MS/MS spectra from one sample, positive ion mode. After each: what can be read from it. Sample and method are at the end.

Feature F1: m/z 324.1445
# Top
279.0865 [C14H15O6+ (C2H7N lost)]
# Mid
111.0441 [C6H7O2+], 219.0653 [C12H11O4+], 306.1360
# Low
130.1590, 191.0695 [C11H11O3+], 221.0445 [C11H9O5+], 261.0759 [C14H13O5+ (C2H9NO lost)]
-> Best ion formula, uncertain: C16H22NO6+. Estimated probability 0.83. Eluted at 3.1 min.

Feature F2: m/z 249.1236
# Top
231.1132 [C13H15N2O2+ (H2O lost)], 249.1240 [C13H17N2O3+ (precursor)]
# Mid
235.0715
# Low
203.1196, 216.0895, 231.0273, 231.1358, 234.1445
-> Composition C13H17N2O3+; not identified further. Estimated probability 1.00. Eluted at 3.1 min.
Structure candidates for C13H16N2O3 [M+H]+, most likely first: CC1=C(N2CC2)C(=O)C(CCO)=C(N2CC2)C1=O: 0.07; Cc1c(CO)c2c(n1C)C(=O)C=C(N(C)C)C2=O: 0.07; not listed: 0.86

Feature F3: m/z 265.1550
# Top
265.1552 [C14H21N2O3+ (precursor)]
# High
120.0808 [C8H10N+], 247.1446 [C14H19N2O2+ (H2O lost)]
# Mid
219.1500 [C13H19N2O+ (CH2O2 lost)]
# Low
177.0534, 219.1126 [C12H15N2O2+ (C2H6O lost)], 247.0713, 247.1102, 248.1289 [C14H18NO3+ (NH3 lost)]
-> Likely formula C14H20N2O3 ([M+H]+, ion C14H21N2O3+). Likely class: Carboxylic acids and derivatives. Estimated probability 0.95. Eluted at 3.1 min.

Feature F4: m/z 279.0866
# Top
279.0864 [C14H15O6+ (precursor)]
# High
111.0441 [C6H7O2+], 219.0653 [C12H11O4+ (C2H4O2 lost)], 221.0445 [C11H9O5+ (C3H6O lost)]
# Mid
177.0546 [C10H9O3+], 191.0701 [C11H11O3+ (C3H4O3 lost)], 261.0756 [C14H13O5+ (H2O lost)]
# Low
163.0754 [C10H11O2+], 193.0494 [C10H9O4+ (C4H6O2 lost)], 233.0805 [C13H13O4+ (CH2O2 lost)]
-> Composition C14H15O6+; not identified further. Estimated probability 1.00. Eluted at 3.1 min.

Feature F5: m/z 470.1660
# Top
130.1591
# High
435.1299 [C21H23O10+ (H2O + NH3 lost)]
# Mid
327.1229 [C19H19O5+], 329.1016 [C18H17O6+], 371.1127 [C20H19O7+ (CH9NO4 lost)], 389.1252, 399.1071 [C21H19O8+ (H9NO3 lost)], 407.1404, 417.1152, 453.1454
-> Composition C21H28NO11+; not identified further. Estimated probability 1.00. Eluted at 3.2 min.

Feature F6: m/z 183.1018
# Top
99.0441 [C5H7O2+ (C5H8O lost)], 125.0597 [C7H9O2+ (C3H6O lost)], 165.0910 [C10H13O2+ (H2O lost)]
# High
93.0699 [C7H9+ (C3H6O3 lost)], 95.0855 [C7H11+ (C3H4O3 lost)], 97.0648 [C6H9O+ (C4H6O2 lost)], 123.0804 [C8H11O+ (C2H4O2 lost)], 137.0961 [C9H13O+ (CH2O2 lost)], 183.1013 [C10H15O3+ (precursor)]
# Mid
155.1066 [C9H15O2+ (CO lost)]
-> Composition C10H15O3+; not identified further. Estimated probability 1.00. Eluted at 3.2 min.

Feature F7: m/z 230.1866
# Top
114.0550 [C5H8NO2+], 143.0815 [C6H11N2O2+ (C5H13N lost)], 159.1492 [C8H19N2O+ (C3H5NO lost)]
# High
88.1122 [C5H14N+], 142.1227 [C8H16NO+ (C3H8N2O lost)], 230.1864 [C11H24N3O2+ (precursor)]
# Mid
201.1597 [C10H21N2O2+ (CH3N lost)]
# Low
89.0710 [C3H9N2O+], 141.1386 [C8H17N2+ (C3H7NO2 lost)], 212.1758 [C11H22N3O+ (H2O lost)]
-> Likely formula C11H23N3O2 ([M+H]+, ion C11H24N3O2+). Likely class: Carboxylic acids and derivatives. Estimated probability 0.99. Eluted at 3.2 min.

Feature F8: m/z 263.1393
# Top
263.1396 [C14H19N2O3+ (precursor)]
# High
116.0706 [C5H10NO2+], 120.0808 [C8H10N+], 231.1129 [C13H15N2O2+ (CH4O lost)]
# Mid
245.1284 [C14H17N2O2+ (H2O lost)]
# Low
187.1229 [C12H15N2+ (C2H4O3 lost)], 203.1203, 217.1002, 217.1359, 245.0920
-> Composition C14H19N2O3+; not identified further. Estimated probability 0.99. Eluted at 3.2 min.

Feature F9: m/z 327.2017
# Top
89.0598 [C4H9O2+]
# High
133.0859
# Mid
177.1122 [C8H17O4+]
# Low
327.2025 [C14H31O8+ (precursor)]
-> Composition C14H31O8+; not identified further. Likely class: Organooxygen compounds. Estimated probability 1.00. Eluted at 3.3 min.

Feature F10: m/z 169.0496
# Top
141.0546 [C7H9O3+ (CO lost)]
# High
109.0284 [C6H5O2+ (C2H4O2 lost)], 169.0495 [C8H9O4+ (precursor)]
# Mid
126.0311 [C6H6O3+•]
# Low
81.0337 [C5H5O+ (C3H4O3 lost)], 109.0648, 111.0076 [C5H3O3+ (C3H6O lost)], 111.0440 [C6H7O2+ (C2H2O2 lost)], 154.0260
-> Likely formula C8H8O4 ([M+H]+, ion C8H9O4+). Estimated probability 0.84. Eluted at 3.4 min.
Structure candidates for C8H8O4 [M+H]+, most likely first: 2,6-Dimethoxyquinone, COC1=CC(=O)C=C(OC)C1=O: 0.30; 2,5-Dimethoxy-1,4-benzoquinone, COC1=CC(=O)C(OC)=CC1=O: 0.17; 4,5-dimethoxycyclohexa-3,5-diene-1,2-dione, COC1=CC(=O)C(=O)C=C1OC: 0.09; 3,5-dimethoxycyclohexa-3,5-diene-1,2-dione, COC1=CC(=O)C(=O)C(OC)=C1: 0.05; not listed: 0.39

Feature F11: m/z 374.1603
# Top
374.1618 [C20H24NO6+ (precursor)]
# High
356.1504 [C20H22NO5+ (H2O lost)]
# Mid
87.0441 [C4H7O2+], 236.1494
# Low
89.0598 [C4H9O2+], 131.0703 [C6H11O3+], 296.1283 [C18H18NO3+ (C2H6O3 lost)], 314.1387 [C18H20NO4+ (C2H4O2 lost)], 330.1760, 356.2056
-> Best ion formula, uncertain: C20H24NO6+. Estimated probability 0.56. Eluted at 3.5 min.
Structure candidates for C20H23NO6 [M+H]+, most likely first: CCCCC1OC(CC(=O)O)Cc2cc3c(c(O)c21)C(=O)C=C(NC)C3=O: 0.32; not listed: 0.68

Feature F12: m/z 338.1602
# Top
338.1615 [C17H24NO6+ (precursor)]
# Mid
154.0499 [C7H8NO3+], 274.1439 [C16H20NO3+ (CH2O2 + H2O lost)], 302.1386 [C17H20NO4+ (2 H2O lost)]
# Low
168.0654 [C8H10NO3+], 180.0656 [C9H10NO3+], 226.1226 [C15H16NO+], 247.0964 [C14H15O4+ (C3H9NO2 lost)], 256.0966 [C15H14NO3+ (C2H10O3 lost)], 320.1522
-> Likely formula C17H23NO6 ([M+H]+, ion C17H24NO6+). Estimated probability 0.88. Eluted at 3.5 min.

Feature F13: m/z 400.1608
# Top
365.1232 [C18H21O8+ (H2O + NH3 lost)]
# High
301.1068 [C17H17O5+ (CH9NO4 lost)], 319.1178 [C17H19O6+ (CH7NO3 lost)], 337.1285 [C17H21O7+ (CH5NO2 lost)], 347.1124 [C18H19O7+ (2 H2O + NH3 lost)], 347.1496, 365.1655, 382.1369, 383.1322
# Mid
259.0975
-> Likely formula C18H22O9 ([M+NH4]+, ion C18H26NO9+). Estimated probability 0.94. Eluted at 3.5 min.

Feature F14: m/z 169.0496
# Top
141.0546 [C7H9O3+ (CO lost)]
# High
169.0495 [C8H9O4+ (precursor)]
# Mid
109.0285 [C6H5O2+ (C2H4O2 lost)], 126.0311 [C6H6O3+•]
# Low
81.0337 [C5H5O+ (C3H4O3 lost)], 111.0076 [C5H3O3+ (C3H6O lost)]
-> Likely formula C8H8O4 ([M+H]+, ion C8H9O4+). Estimated probability 0.84. Eluted at 3.5 min.
Structure candidates for C8H8O4 [M+H]+, most likely first: 2,6-Dimethoxyquinone, COC1=CC(=O)C=C(OC)C1=O: 0.30; 2,5-Dimethoxy-1,4-benzoquinone, COC1=CC(=O)C(OC)=CC1=O: 0.17; 4,5-dimethoxycyclohexa-3,5-diene-1,2-dione, COC1=CC(=O)C(=O)C=C1OC: 0.09; 3,5-dimethoxycyclohexa-3,5-diene-1,2-dione, COC1=CC(=O)C(=O)C(OC)=C1: 0.05; not listed: 0.39

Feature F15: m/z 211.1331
# Top
99.0441 [C5H7O2+]
# High
109.0648 [C7H9O+], 135.0804
# Mid
93.0699 [C7H9+], 95.0491 [C6H7O+], 123.0804 [C8H11O+ (C4H8O2 lost)], 151.0755 [C9H11O2+ (C3H8O lost)], 165.0908 [C10H13O2+ (C2H6O lost)], 169.1222 [C10H17O2+ (C2H2O lost)], 193.0842
-> Composition C12H19O3+; not identified further. Estimated probability 1.00. Eluted at 3.5 min.

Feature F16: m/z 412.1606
# Top
331.1177 [C18H19O6+ (CH7NO3 lost)], 377.1232 [C19H21O8+ (H2O + NH3 lost)], 395.1307
# High
313.1067 [C18H17O5+ (CH9NO4 lost)], 341.1390, 349.1286 [C18H21O7+ (CH5NO2 lost)], 359.1117 [C19H19O7+ (2 H2O + NH3 lost)], 359.1499, 377.1614, 394.1501 [C19H24NO8+ (H2O lost)]
-> Composition C19H26NO9+; not identified further. Estimated probability 0.99. Eluted at 3.7 min.

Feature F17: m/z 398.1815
# Top
363.1446 [C19H23O7+ (H2O + NH3 lost)]
# High
299.1284 [C18H19O4+ (CH9NO4 lost)], 317.1019 [C17H17O6+ (C2H11NO2 lost)], 317.1389 [C18H21O5+ (CH7NO3 lost)], 335.1122 [C17H19O7+ (C2H9NO lost)], 335.1498 [C18H23O6+ (CH5NO2 lost)], 345.1337 [C19H21O6+ (2 H2O + NH3 lost)], 363.1068, 381.1105, 381.1606
-> Composition C19H28NO8+; not identified further. Estimated probability 1.00. Eluted at 3.8 min.

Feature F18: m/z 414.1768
# Top
379.1391 [C19H23O8+ (H2O + NH3 lost)]
# Mid
333.1337 [C18H21O6+ (CH7NO3 lost)], 361.1283 [C19H21O7+ (2 H2O + NH3 lost)], 397.1501 [C19H25O9+ (NH3 lost)]
# Low
273.1124 [C16H17O4+], 287.1281 [C17H19O4+], 315.1225 [C18H19O5+ (CH9NO4 lost)], 351.1063 [C17H19O8+ (C2H9NO lost)], 351.1442 [C18H23O7+ (CH5NO2 lost)]
-> Likely formula C19H24O9 ([M+NH4]+, ion C19H28NO9+). Estimated probability 0.95. Eluted at 3.9 min.

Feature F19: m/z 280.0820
# Top
136.0758 [C8H10NO+], 234.0765 [C12H12NO4+ (CH2O2 lost)], 280.0820 [C13H14NO6+ (precursor)]
# High
164.0707 [C9H10NO2+], 190.0863 [C11H12NO2+ (C2H2O4 lost)], 192.0654 [C10H10NO3+ (C3H4O3 lost)], 206.0813 [C11H12NO3+ (C2H2O3 lost)], 234.1117
# Mid
85.0285 [C4H5O2+], 162.0551 [C9H8NO2+]
-> Composition C13H14NO6+; not identified further. Estimated probability 1.00. Eluted at 3.9 min.

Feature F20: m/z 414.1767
# Top
379.1389 [C19H23O8+ (H2O + NH3 lost)]
# High
315.1224 [C18H19O5+ (CH9NO4 lost)], 333.1335 [C18H21O6+ (CH7NO3 lost)], 351.1441 [C18H23O7+ (CH5NO2 lost)], 361.1281 [C19H21O7+ (2 H2O + NH3 lost)], 397.1505 [C19H25O9+ (NH3 lost)]
# Mid
273.1122 [C16H17O4+], 343.1174 [C19H19O6+ (H9NO3 lost)], 351.1066 [C17H19O8+ (C2H9NO lost)], 361.1655
-> Likely formula C19H24O9 ([M+NH4]+, ion C19H28NO9+). Estimated probability 0.97. Eluted at 4.0 min.

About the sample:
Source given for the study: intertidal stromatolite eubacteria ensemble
Acquired on: Q Exactive
Study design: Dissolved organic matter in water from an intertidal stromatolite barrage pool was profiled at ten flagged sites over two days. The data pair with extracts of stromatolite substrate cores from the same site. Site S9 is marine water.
Setting: stromatolite barrage pool
Material: pool water (dissolved organic matter)
Site: S4
Method: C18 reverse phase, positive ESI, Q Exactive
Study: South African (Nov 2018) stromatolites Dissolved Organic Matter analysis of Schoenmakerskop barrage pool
